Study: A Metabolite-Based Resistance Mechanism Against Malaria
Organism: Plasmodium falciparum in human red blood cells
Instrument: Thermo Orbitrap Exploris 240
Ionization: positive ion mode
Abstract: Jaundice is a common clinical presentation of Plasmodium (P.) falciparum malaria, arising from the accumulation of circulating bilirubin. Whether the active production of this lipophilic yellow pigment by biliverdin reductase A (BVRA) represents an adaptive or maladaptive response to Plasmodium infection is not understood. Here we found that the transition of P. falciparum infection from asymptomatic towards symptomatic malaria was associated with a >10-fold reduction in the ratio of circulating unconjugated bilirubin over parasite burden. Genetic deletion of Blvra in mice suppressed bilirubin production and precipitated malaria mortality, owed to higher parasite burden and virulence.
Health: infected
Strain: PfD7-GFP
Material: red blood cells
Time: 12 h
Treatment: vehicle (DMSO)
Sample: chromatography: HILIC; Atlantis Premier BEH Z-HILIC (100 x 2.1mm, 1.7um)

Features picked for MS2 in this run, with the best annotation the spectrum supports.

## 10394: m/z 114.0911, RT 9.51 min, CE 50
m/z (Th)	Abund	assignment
43.018	0.063	C2H3O+ (C4H9N lost)
44.049	1.000	C2H6N+ (C4H6O lost)
58.065	0.049	C3H8N+ (C3H4O lost)
68.049	0.050	C4H6N+ (C2H6O lost)
70.065	0.053	C4H8N+ (C2H4O lost)
72.081	0.174	C4H10N+ (C2H2O lost)
74.874	0.037
86.060	0.070	C4H8NO+ (C2H4 lost)
86.072	0.084
114.091	0.199	C6H12NO+ precursor
ID: Ion formula C6H12NO+; adduct and structure open.

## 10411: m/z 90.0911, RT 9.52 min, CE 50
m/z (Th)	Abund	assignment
44.049	1.000	C2H6N+ (C2H6O lost)
72.081	0.251	C4H10N+ (H2O lost)
90.091	0.292	C4H12NO+ precursor
ID: Likely formula C4H11NO ([M+H]+, ion C4H12NO+). Likely class: Organonitrogen compounds.
Possible structures for C4H11NO [M+H]+ (probability): Dimethylethanolamine, CN(C)CCO 40%; 2-(ethylamino)ethanol, CCNCCO 12%; 3-(methylamino)propan-1-ol, CNCCCO 4%; other 44%

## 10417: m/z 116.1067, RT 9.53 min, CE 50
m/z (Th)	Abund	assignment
70.065	1.000	C4H8N+ (C2H6O lost)
72.081	0.232	C4H10N+ (C2H4O lost)
73.084	0.069
81.948	0.042
98.096	0.056	C6H12N+ (H2O lost)
116.107	0.085	C6H14NO+ precursor
ID: Ion formula C6H14NO+; adduct and structure open.

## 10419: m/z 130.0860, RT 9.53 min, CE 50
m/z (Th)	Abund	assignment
41.039	0.195	C3H5+ (C3H7NO2 lost)
57.070	1.000	C4H9+ (C2H3NO2 lost)
74.096	0.592	C4H12N+ (C2O2 lost)
84.081	0.634	C5H10N+ (CH2O2 lost)
124.983	0.087
130.087	0.187	C6H12NO2+ precursor
ID: Likely formula C6H11NO2 ([M+H]+, ion C6H12NO2+).
Possible structures for C6H11NO2 [M+H]+ (probability): Pipecolic acid, O=C(O)C1CCCCN1 21%; 2-imino-4-methylpentanoic acid, CC(C)CC(=N)C(=O)O 3%; other 76%

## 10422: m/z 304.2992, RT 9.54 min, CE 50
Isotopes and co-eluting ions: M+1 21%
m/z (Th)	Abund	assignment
58.065	0.362	C3H8N+
91.054	1.000	C7H7+
212.237	0.249	C14H30N+ (C7H8 lost)
261.059	0.035
304.300	0.902	C21H38N+ precursor
ID: [M]+ of C21H38N: Benzododecinium, CCCCCCCCCCCC[N+](C)(C)Cc1ccccc1, or an isomer much like it. Likely class: Benzene and substituted derivatives.
Possible structures for C21H38N [M]+ (probability): Benzododecinium, CCCCCCCCCCCC[N+](C)(C)Cc1ccccc1 97%; other 3%

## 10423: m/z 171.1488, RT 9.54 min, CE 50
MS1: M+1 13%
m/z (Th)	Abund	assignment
46.065	0.975	C2H8N+
46.909	0.260
55.054	0.479	C4H7+
72.045	1.000	C3H6NO+ (C6H13N lost)
89.071	0.596	C3H9N2O+ (C6H10 lost)
104.030	0.249
109.136	0.291
171.151	0.432	C9H19N2O+ precursor
ID: Likely formula C9H18N2O ([M+H]+, ion C9H19N2O+). Likely class: Organic carbonic acids and derivatives.
Possible structures for C9H18N2O [M+H]+ (probability): 3-Cyclohexyl-1,1-dimethylurea, CN(C)C(=O)NC1CCCCC1 30%; other 70%

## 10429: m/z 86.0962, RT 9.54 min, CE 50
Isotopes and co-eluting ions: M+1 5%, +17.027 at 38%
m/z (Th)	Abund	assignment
44.050	0.351	C2H6N+ (C3H6 lost)
56.078	0.294
86.096	1.000	C5H12N+ precursor
ID: Ion formula C5H12N+; adduct and structure open. May be an in-source fragment.

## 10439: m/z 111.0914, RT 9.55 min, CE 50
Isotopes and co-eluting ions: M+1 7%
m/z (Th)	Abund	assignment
42.034	0.013	C2H4N+ (C4H7N lost)
66.085	0.006
70.065	0.184	C4H8N+ (C2H3N lost)
111.092	1.000	C6H11N2+ precursor
ID: Ion formula C6H11N2+; adduct and structure open.
